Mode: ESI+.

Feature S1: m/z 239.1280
105.0332 | 39.0 (C7H5O+)
106.0365 | 4.1
163.0751 | 100.0 (C10H11O2+ (loss of C3H8O2))
164.0787 | 10.8
Which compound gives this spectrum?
C13H19O4+; most likely C13H18O4 as [M+H]+. No structure assigned. Class: Benzene and substituted derivatives. Observed at 3.9 min.
Chance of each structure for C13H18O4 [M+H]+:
- 1-(2-hydroxypropoxy)propan-2-yl benzoate, CC(O)COCC(C)OC(=O)c1ccccc1 (0.30)
- 3-(3-hydroxypropoxy)propyl benzoate, O=C(OCCCOCCCO)c1ccccc1 (0.12)
- 2-(2-hydroxypropoxy)propyl benzoate, CC(O)COC(C)COC(=O)c1ccccc1 (0.06)
- 1-(1-hydroxypropan-2-yloxy)propan-2-yl benzoate, CC(CO)OCC(C)OC(=O)c1ccccc1 (0.06)
- 2-(1-hydroxypropan-2-yloxy)propyl benzoate, CC(CO)OC(C)COC(=O)c1ccccc1 (0.03)
- not listed (0.43)

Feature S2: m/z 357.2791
109.1003 | 4.1 (C8H13+)
121.1004 | 3.9 (C9H13+)
133.1015 | 4.6 (C10H13+)
147.1170 | 6.2 (C11H15+)
149.1306 | 5.4
159.1165 | 5.0 (C12H15+)
161.1315 | 5.2 (C12H17+)
163.0751 | 9.0 (C10H11O2+)
175.1523 | 3.5
207.1403 | 4.6
215.1785 | 4.4 (C16H23+)
221.1527 | 10.9 (C14H21O2+)
235.1716 | 3.9
247.1705 | 11.9
249.1835 | 5.3 (C16H25O2+)
261.1835 | 12.5 (C17H25O2+ (loss of C7H12))
355.2591 | 9.7
357.2789 | 100.0 (C24H37O2+ (precursor))
What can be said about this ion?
The ion is C24H37O2+. Observed at 4.2 min.

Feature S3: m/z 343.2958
105.0322 | 4.3
163.0751 | 18.1 (C10H11O2+)
164.0793 | 3.1
183.1742 | 3.9
240.2326 | 100.0 (C15H30NO+)
241.2346 | 15.8
343.2964 | 11.9 (C19H39N2O3+ (precursor))
What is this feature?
The ion is C19H39N2O3+. Class: Carboxylic acids and derivatives. Observed at 4.5 min.

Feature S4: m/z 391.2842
107.0862 | 4.6 (C8H11+)
133.1016 | 5.3 (C10H13+)
147.1157 | 7.6 (C11H15+)
161.1327 | 4.3 (C12H17+)
201.1635 | 5.6 (C15H21+)
213.1650 | 4.4
215.1791 | 20.7 (C16H23+)
233.1891 | 4.5
309.2556 | 7.2
319.2404 | 5.3 (C24H31+ (loss of H8O4))
327.2669 | 63.1 (C23H35O+ (loss of CH2O2 + H2O))
328.2711 | 17.7
337.2520 | 9.0 (C24H33O+ (loss of 3 H2O))
355.2635 | 41.4 (C24H35O2+ (loss of 2 H2O))
356.2635 | 6.4
373.2738 | 100.0 (C24H37O3+ (loss of H2O))
374.2763 | 20.5
391.2832 | 15.9 (C24H39O4+ (precursor))
Best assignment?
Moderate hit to 12-Ketolithocholic acid, CC(CCC(=O)O)C1CCC2C3CCC4CC(O)CCC4(C)C3CC(=O)C12C; C24H38O4 as [M+H]+. The formula is firmer than the structure. Belongs to Lipids and lipid-like molecules > Steroids and steroid derivatives. Observed at 4.7 min.

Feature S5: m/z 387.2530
97.0646 | 10.4 (C6H9O+)
109.0641 | 7.0 (C7H9O+)
123.0812 | 4.7 (C8H11O+)
145.1003 | 4.5 (C11H13+)
177.1280 | 3.2
199.1488 | 5.1 (C15H19+)
227.1423 | 4.2 (C16H19O+)
311.1990 | 3.2
323.2355 | 33.6 (C23H31O+ (loss of CH2O2 + H2O))
324.2420 | 7.4
333.2199 | 6.9 (C24H29O+ (loss of 3 H2O))
351.2320 | 19.9 (C24H31O2+ (loss of 2 H2O))
352.2344 | 4.7
369.2427 | 100.0 (C24H33O3+ (loss of H2O))
370.2457 | 24.5
387.2531 | 72.0 (C24H35O4+ (precursor))
Which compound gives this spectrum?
The ion is C24H35O4+. Class: Steroids and steroid derivatives. Observed at 4.6 min.

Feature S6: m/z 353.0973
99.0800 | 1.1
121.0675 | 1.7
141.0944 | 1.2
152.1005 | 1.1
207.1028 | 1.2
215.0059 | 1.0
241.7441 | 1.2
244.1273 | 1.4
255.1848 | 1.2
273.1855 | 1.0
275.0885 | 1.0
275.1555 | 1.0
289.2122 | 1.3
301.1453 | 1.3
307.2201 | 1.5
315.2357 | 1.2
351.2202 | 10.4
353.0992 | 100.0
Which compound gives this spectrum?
Unassigned. Observed at 4.6 min.

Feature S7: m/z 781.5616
147.1169 | 5.0 (C11H15+)
215.1794 | 7.5 (C16H23+)
309.2572 | 14.6 (C23H33+)
310.2589 | 3.9
319.2401 | 3.6
327.2680 | 26.8 (C23H35O+)
328.2724 | 5.9
337.2531 | 11.0 (C24H33O+)
338.2558 | 3.9
355.2623 | 43.2 (C24H35O2+)
356.2657 | 12.5
373.2732 | 64.5 (C24H37O3+)
374.2760 | 15.1
389.2693 | 21.5 (C24H37O4+)
390.2735 | 7.1
391.2842 | 100.0 (C24H39O4+)
392.2873 | 31.2
393.2848 | 3.5
Annotation?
The ion is C48H77O8+. Class: Steroids and steroid derivatives. Observed at 4.8 min.

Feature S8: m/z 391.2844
133.1010 | 4.8 (C10H13+)
145.1010 | 5.6 (C11H13+)
147.1167 | 9.4 (C11H15+)
159.1168 | 5.4 (C12H15+)
161.1324 | 9.6 (C12H17+)
199.1482 | 6.7 (C15H19+)
201.1636 | 6.8 (C15H21+)
213.1638 | 5.6 (C16H21+)
215.1792 | 11.5 (C16H23+)
309.2578 | 18.8 (C23H33+ (loss of CH6O4))
327.2684 | 40.7 (C23H35O+ (loss of CH2O2 + H2O))
328.2716 | 8.8
337.2525 | 18.4 (C24H33O+ (loss of 3 H2O))
355.2633 | 74.3 (C24H35O2+ (loss of 2 H2O))
356.2667 | 17.4
373.2737 | 100.0 (C24H37O3+ (loss of H2O))
374.2767 | 24.9
391.2847 | 31.5 (C24H39O4+ (precursor))
What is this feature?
Formula C24H38O4, ion [M+H]+. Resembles 12-Ketolithocholic acid (CC(CCC(=O)O)C1CCC2C3CCC4CC(O)CCC4(C)C3CC(=O)C12C) but not peak for peak; possibly an isomer. Class: Lipids and lipid-like molecules > Steroids and steroid derivatives. Observed at 4.7 min.

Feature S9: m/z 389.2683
133.1013 | 5.2 (C10H13+)
145.1011 | 6.6 (C11H13+)
147.1165 | 6.9 (C11H15+)
159.1176 | 6.0
161.1316 | 7.8 (C12H17+)
199.1470 | 5.6 (C15H19+)
201.1617 | 6.8
213.1642 | 5.7 (C16H21+)
215.1802 | 11.4
309.2580 | 17.1 (C23H33+ (loss of CH4O4))
327.2678 | 34.3 (C23H35O+ (loss of CH2O3))
337.2520 | 16.9
355.2629 | 69.7
356.2666 | 11.1
371.2580 | 6.9 (C24H35O3+ (loss of H2O))
373.2739 | 100.0
374.2759 | 12.8
389.2694 | 18.2 (C24H37O4+ (precursor))
Which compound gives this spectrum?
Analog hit: 6a,12a-Dihydroxylithocholic acid | CC(CCC(=O)O)C1CCC2C3CC(O)C4CC(O)CCC4(C)C3CC(O)C12C | [M+H-H2O]+ | delta -2.0157 | -H2. Ion formula C24H37O4+. The formula is firmer than the structure. Co-elutes with S7, which gives this ion as a fragment: possibly formed in the source. Observed at 4.8 min.

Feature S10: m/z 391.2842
133.1013 | 4.8 (C10H13+)
145.1008 | 4.4 (C11H13+)
147.1164 | 8.6 (C11H15+)
159.1165 | 4.8 (C12H15+)
161.1328 | 7.7 (C12H17+)
199.1479 | 5.9 (C15H19+)
201.1634 | 6.0 (C15H21+)
213.1637 | 4.7 (C16H21+)
215.1793 | 10.7 (C16H23+)
309.2574 | 16.2 (C23H33+ (loss of CH6O4))
327.2683 | 37.1 (C23H35O+ (loss of CH2O2 + H2O))
328.2718 | 7.9
337.2523 | 17.2 (C24H33O+ (loss of 3 H2O))
355.2629 | 68.1 (C24H35O2+ (loss of 2 H2O))
356.2662 | 16.3
373.2740 | 100.0 (C24H37O3+ (loss of H2O))
374.2772 | 23.2
391.2844 | 30.3 (C24H39O4+ (precursor))
What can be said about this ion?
[M+H]+ of C24H38O4. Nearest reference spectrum 12-Ketolithocholic acid, CC(CCC(=O)O)C1CCC2C3CCC4CC(O)CCC4(C)C3CC(=O)C12C; the fit is partial, so an isomer is as likely. Belongs to Steroids and steroid derivatives. Observed at 4.8 min.

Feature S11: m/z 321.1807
108.0813 | 19.2 (C7H10N+)
126.0913 | 39.0 (C7H12NO+)
136.0742 | 31.4
150.0913 | 49.3 (C9H12NO+)
166.0866 | 20.0 (C9H12NO2+)
168.1012 | 96.6 (C9H14NO2+)
169.1033 | 12.0
178.0858 | 56.2 (C10H12NO2+)
194.0817 | 9.7 (C10H12NO3+)
196.0965 | 47.2 (C10H14NO3+)
275.1752 | 26.6 (C16H23N2O2+ (loss of CH2O2))
276.1798 | 8.3
293.1848 | 35.4 (C16H25N2O3+ (loss of CO))
301.1607 | 7.3
303.1700 | 92.3 (C17H23N2O3+ (loss of H2O))
304.1749 | 13.8
319.1547 | 11.0
321.1795 | 100.0 (C17H25N2O4+ (precursor))
Identity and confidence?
C17H25N2O4+; most likely C17H24N2O4 as [M+H]+. No structure assigned. Observed at 3.3 min.

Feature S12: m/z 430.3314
89.0600 | 2.3
128.0701 | 10.4 (C6H10NO2+)
147.1145 | 1.1
161.1312 | 3.2
177.1115 | 1.4
199.1473 | 0.9 (C15H19+)
255.1891 | 1.0
255.2075 | 1.3
273.2188 | 2.2
291.1945 | 0.9 (C18H27O3+)
322.7053 | 1.0
389.1916 | 1.9
411.2265 | 1.0
412.3198 | 1.2 (C27H42NO2+ (loss of H2O))
413.3272 | 0.9
415.2525 | 1.3
428.1973 | 1.5
430.3310 | 100.0 (C27H44NO3+ (precursor))
Which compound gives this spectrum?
The ion is C27H44NO3+. Observed at 3.5 min.

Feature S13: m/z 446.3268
128.0700 | 4.6 (C6H10NO2+)
161.1334 | 3.7
271.2051 | 3.8
428.3154 | 100.0 (C27H42NO3+ (loss of H2O))
429.3185 | 23.2
430.3315 | 35.0
431.3342 | 5.2
446.3263 | 27.0 (C27H44NO4+ (precursor))
Annotation?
The ion is C27H44NO4+. Class: Steroids and steroid derivatives. Observed at 3.6 min.

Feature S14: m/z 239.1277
105.0334 | 36.5 (C7H5O+)
117.0908 | 12.8 (C6H13O2+)
163.0750 | 100.0 (C10H11O2+ (loss of C3H8O2))
164.0781 | 10.4
What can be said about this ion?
C13H19O4+; most likely C13H18O4 as [M+H]+. No structure assigned. Class: Benzene and substituted derivatives. Observed at 4.0 min.
Chance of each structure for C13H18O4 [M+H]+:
- 1-(2-hydroxypropoxy)propan-2-yl benzoate, CC(O)COCC(C)OC(=O)c1ccccc1 (0.30)
- 3-(3-hydroxypropoxy)propyl benzoate, O=C(OCCCOCCCO)c1ccccc1 (0.12)
- 2-(2-hydroxypropoxy)propyl benzoate, CC(O)COC(C)COC(=O)c1ccccc1 (0.06)
- 1-(1-hydroxypropan-2-yloxy)propan-2-yl benzoate, CC(CO)OCC(C)OC(=O)c1ccccc1 (0.06)
- 2-(1-hydroxypropan-2-yloxy)propyl benzoate, CC(CO)OC(C)COC(=O)c1ccccc1 (0.03)
- not listed (0.43)

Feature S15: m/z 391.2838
133.1014 | 7.4 (C10H13+)
145.1009 | 8.6 (C11H13+)
147.1171 | 17.0 (C11H15+)
159.1169 | 7.2 (C12H15+)
161.1327 | 12.3 (C12H17+)
199.1490 | 7.7
201.1639 | 8.1 (C15H21+)
213.1632 | 6.9 (C16H21+)
215.1798 | 16.9 (C16H23+)
309.2574 | 20.3 (C23H33+ (loss of CH6O4))
327.2680 | 44.8 (C23H35O+ (loss of CH2O2 + H2O))
328.2725 | 9.3
337.2525 | 19.5 (C24H33O+ (loss of 3 H2O))
355.2634 | 74.7 (C24H35O2+ (loss of 2 H2O))
356.2648 | 17.8
373.2740 | 100.0 (C24H37O3+ (loss of H2O))
374.2761 | 22.4
391.2843 | 30.0 (C24H39O4+ (precursor))
Identity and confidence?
[M+H]+, C24H38O4, CC(CCC(=O)O)C1CCC2C3CCC4CC(O)CCC4(C)C3CC(=O)C12C, 12-Ketolithocholic acid [level 2]. Compound class: Steroids and steroid derivatives. Observed at 4.7 min.

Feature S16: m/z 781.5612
161.1336 | 3.1
215.1783 | 4.6 (C16H23+)
309.2565 | 10.8 (C23H33+)
319.2424 | 3.5
327.2675 | 21.6 (C23H35O+)
328.2729 | 5.6
337.2515 | 9.6 (C24H33O+)
355.2632 | 37.3 (C24H35O2+)
356.2669 | 10.6
373.2734 | 52.8 (C24H37O3+)
374.2767 | 13.8
391.2841 | 100.0 (C24H39O4+)
392.2874 | 25.8
393.2895 | 3.4
Best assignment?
The ion is C48H77O8+. Class: Steroids and steroid derivatives. Observed at 4.7 min.

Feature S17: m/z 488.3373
121.0670 | 2.4
161.0947 | 2.9
161.1323 | 9.8 (C12H17+)
165.0904 | 2.6 (C10H13O2+)
178.1234 | 2.9
253.1960 | 2.3
271.2043 | 18.6 (C19H27O+)
272.2072 | 3.0
381.2813 | 12.6
382.2820 | 2.7
407.3312 | 3.4
410.3026 | 12.4 (C24H42O5+•)
411.3091 | 6.0 (C24H43O5+ (loss of C5H3N))
428.2705 | 3.6
428.3164 | 47.4 (C27H42NO3+ (loss of C2H4O2))
429.3177 | 15.3
470.3275 | 6.5 (C29H44NO4+ (loss of H2O))
488.3366 | 100.0 (C29H46NO5+ (precursor))
Which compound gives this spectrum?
C29H46NO5+; most likely C29H45NO5 as [M+H]+. No structure assigned. Class: Steroids and steroid derivatives. Observed at 4.2 min.

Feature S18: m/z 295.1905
81.0676 | 7.7
119.0847 | 12.5 (C9H11+)
125.0606 | 25.5
127.1125 | 9.4 (C8H15O+)
139.1065 | 7.4
155.1047 | 7.6
163.1156 | 7.8
181.1211 | 10.8 (C11H17O2+)
183.1377 | 15.0 (C11H19O2+)
185.0905 | 7.8
191.1059 | 14.9 (C12H15O2+)
209.1169 | 100.0 (C12H17O3+ (loss of C5H10O))
210.1178 | 10.9
235.1635 | 7.4
249.1868 | 9.7
277.1812 | 9.4
293.1688 | 18.4
295.1923 | 46.1 (C17H27O4+ (precursor))
Annotation?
The ion is C17H27O4+. Observed at 3.7 min.

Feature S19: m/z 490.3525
89.0609 | 6.2
128.0704 | 11.4 (C6H10NO2+)
131.0653 | 3.7
133.0870 | 7.1
161.1370 | 7.8
201.1333 | 4.6
221.1361 | 7.0
243.1530 | 3.7
315.2332 | 4.4
396.3251 | 19.0 (C27H42NO+ (loss of C2H6O4))
414.3359 | 35.8 (C27H44NO2+ (loss of C2H4O3))
435.2699 | 3.9
472.3423 | 100.0 (C29H46NO4+ (loss of H2O))
473.3429 | 33.5
474.3375 | 4.5
487.3331 | 5.4
488.2610 | 5.2
490.3498 | 17.2 (C29H48NO5+ (precursor))
Identity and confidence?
The ion is C29H48NO5+. Observed at 3.6 min.

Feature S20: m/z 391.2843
147.1165 | 7.5 (C11H15+)
159.1168 | 5.0 (C12H15+)
161.1325 | 7.5 (C12H17+)
199.1477 | 4.4 (C15H19+)
201.1631 | 5.1 (C15H21+)
213.1637 | 4.2 (C16H21+)
215.1785 | 9.6 (C16H23+)
309.2573 | 16.1 (C23H33+ (loss of CH6O4))
319.2409 | 4.4 (C24H31+ (loss of H8O4))
327.2681 | 34.2 (C23H35O+ (loss of CH2O2 + H2O))
328.2719 | 7.2
337.2526 | 16.3 (C24H33O+ (loss of 3 H2O))
355.2626 | 67.8 (C24H35O2+ (loss of 2 H2O))
356.2662 | 16.8
373.2733 | 100.0 (C24H37O3+ (loss of H2O))
374.2772 | 23.8
389.2678 | 9.2
391.2839 | 32.0 (C24H39O4+ (precursor))
What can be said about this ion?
The ion is C24H39O4+. Class: Steroids and steroid derivatives. Observed at 4.8 min.

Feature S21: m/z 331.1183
105.0320 | 5.9
121.0286 | 23.5 (C7H5O2+)
122.0314 | 3.3
149.0595 | 100.0 (C9H9O2+)
150.0634 | 6.3
165.0545 | 62.3 (C9H9O3+)
166.0566 | 5.6
Which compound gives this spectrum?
C18H19O6+; most likely C18H18O6 as [M+H]+. No structure assigned. Class: Benzene and substituted derivatives. Observed at 4.5 min.
Chance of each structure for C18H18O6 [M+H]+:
- O=C(OCCOCCOC(=O)c1ccc(O)cc1)c1ccccc1 (in silico) (0.15)
- O=C(OCCOCCOC(=O)c1ccccc1O)c1ccccc1 (in silico) (0.03)
- not listed (0.82)

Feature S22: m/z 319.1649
124.0741 | 7.2
134.0592 | 11.2 (C8H8NO+)
148.0754 | 84.3 (C9H10NO+)
149.0781 | 8.3
166.0864 | 100.0 (C9H12NO2+)
167.0882 | 10.2
176.0691 | 10.4
194.0808 | 84.9 (C10H12NO3+)
195.0825 | 8.4
229.1301 | 8.6
259.1451 | 7.5
273.1598 | 32.0 (C16H21N2O2+ (loss of CH2O2))
274.1650 | 9.7
291.1671 | 17.3
301.1546 | 60.5 (C17H21N2O3+ (loss of H2O))
302.1568 | 15.6
317.1480 | 7.9
319.1657 | 56.5 (C17H23N2O4+ (precursor))
What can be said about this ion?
The ion is C17H23N2O4+. Observed at 3.3 min.

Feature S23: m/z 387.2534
97.0649 | 14.1 (C6H9O+)
109.0642 | 7.9 (C7H9O+)
121.0646 | 4.8 (C8H9O+)
145.0997 | 7.0
197.1344 | 5.6
209.1322 | 5.0 (C16H17+)
215.1444 | 5.4
293.1916 | 5.2
311.2008 | 8.9 (C21H27O2+ (loss of C3H8O2))
323.2372 | 44.9 (C23H31O+ (loss of CH2O2 + H2O))
324.2411 | 9.4
333.2197 | 7.8 (C24H29O+ (loss of 3 H2O))
351.2303 | 25.6 (C24H31O2+ (loss of 2 H2O))
352.2312 | 5.6
369.2428 | 100.0 (C24H33O3+ (loss of H2O))
370.2482 | 20.7
371.2481 | 5.0
387.2537 | 81.3 (C24H35O4+ (precursor))
What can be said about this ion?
The ion is C24H35O4+. Class: Steroids and steroid derivatives. Observed at 4.6 min.

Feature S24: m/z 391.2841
121.1025 | 7.4
145.1025 | 4.5
147.1160 | 5.2 (C11H15+)
213.1635 | 4.2 (C16H21+)
215.1785 | 15.5 (C16H23+)
233.1898 | 8.5
261.1830 | 5.1
309.2564 | 8.7 (C23H33+ (loss of CH6O4))
327.2674 | 62.3 (C23H35O+ (loss of CH2O2 + H2O))
328.2712 | 9.9
337.2526 | 9.0 (C24H33O+ (loss of 3 H2O))
355.2640 | 42.3 (C24H35O2+ (loss of 2 H2O))
356.2674 | 7.8
371.2608 | 4.4
373.2742 | 100.0 (C24H37O3+ (loss of H2O))
374.2762 | 20.7
389.2649 | 4.8
391.2838 | 19.3 (C24H39O4+ (precursor))
Identity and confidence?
Formula C24H38O4, ion [M+H]+. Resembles 12-Ketolithocholic acid (CC(CCC(=O)O)C1CCC2C3CCC4CC(O)CCC4(C)C3CC(=O)C12C) but not peak for peak; possibly an isomer. Compound class: Lipids and lipid-like molecules / Steroids and steroid derivatives. Observed at 4.7 min.

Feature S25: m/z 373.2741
92.0912 | 9.6
95.0851 | 13.5 (C7H11+)
121.0972 | 11.0
159.1190 | 16.4
161.1254 | 9.6
171.1201 | 9.8
175.1478 | 12.7 (C13H19+)
189.1647 | 9.4
211.1420 | 15.0
254.2009 | 14.3
284.1405 | 9.8
317.2133 | 13.3
355.2628 | 100.0 (C24H35O2+ (loss of H2O))
356.2714 | 35.8 (C24H36O2+•)
357.2719 | 9.1
359.2946 | 9.8
369.2022 | 9.8
373.2718 | 50.1 (C24H37O3+ (precursor))
Identity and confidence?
The ion is C24H37O3+. Class: Steroids and steroid derivatives. Observed at 4.5 min.

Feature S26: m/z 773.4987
323.2374 | 15.8 (C23H31O+)
324.2428 | 5.1
351.2328 | 11.7 (C24H31O2+)
369.2421 | 48.8 (C24H33O3+)
370.2492 | 9.9
387.2526 | 100.0 (C24H35O4+)
388.2558 | 26.6
389.2636 | 4.3
Best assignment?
The ion is C48H69O8+. Class: Steroids and steroid derivatives. Observed at 4.6 min.

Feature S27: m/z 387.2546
97.0639 | 9.8 (C6H9O+)
109.0663 | 10.7
121.0641 | 8.1 (C8H9O+)
123.0799 | 6.6 (C8H11O+)
145.1027 | 9.7
147.1169 | 9.0 (C11H15+)
159.1164 | 6.9 (C12H15+)
171.1181 | 7.0
199.1499 | 9.1
211.1477 | 9.3 (C16H19+)
227.1419 | 7.6 (C16H19O+)
323.2373 | 39.2 (C23H31O+ (loss of CH2O2 + H2O))
333.2203 | 6.8 (C24H29O+ (loss of 3 H2O))
351.2303 | 24.1 (C24H31O2+ (loss of 2 H2O))
352.2343 | 6.7
369.2419 | 100.0 (C24H33O3+ (loss of H2O))
370.2484 | 17.9 (C24H34O3+•)
387.2523 | 75.0 (C24H35O4+ (precursor))
What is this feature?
The ion is C24H35O4+. Class: Steroids and steroid derivatives. Observed at 4.6 min.

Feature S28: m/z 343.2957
163.0756 | 4.1 (C10H11O2+)
240.2323 | 100.0 (C15H30NO+)
241.2354 | 15.9
343.2959 | 11.2 (C19H39N2O3+ (precursor))
Best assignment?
The ion is C19H39N2O3+. Class: Carboxylic acids and derivatives. Observed at 4.5 min.

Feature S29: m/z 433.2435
97.1013 | 7.9 (C7H13+)
107.0854 | 7.3 (C8H11+)
125.0967 | 33.7 (C8H13O+)
171.1016 | 13.1 (C9H15O3+)
189.1118 | 29.6 (C9H17O4+)
227.1269 | 100.0 (C12H19O4+)
228.1302 | 5.4
245.1384 | 67.9 (C12H21O5+)
397.2233 | 28.6 (C21H33O7+ (loss of 2 H2O))
398.2253 | 5.2
413.3056 | 5.5
414.3398 | 6.7
415.1641 | 6.9
415.2289 | 91.2
416.2360 | 19.6
417.2323 | 6.5
431.2124 | 7.4
431.3329 | 5.2
What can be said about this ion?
Tentative composition C21H37O9+. Observed at 4.2 min.

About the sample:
Organism: Homo sapiens
MS platform: maXis
Preparation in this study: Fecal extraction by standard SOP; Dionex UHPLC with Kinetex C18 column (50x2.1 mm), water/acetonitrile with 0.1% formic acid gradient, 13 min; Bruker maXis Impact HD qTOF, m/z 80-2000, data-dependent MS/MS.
Run details: material: feces
Data set: Danone fermentation study
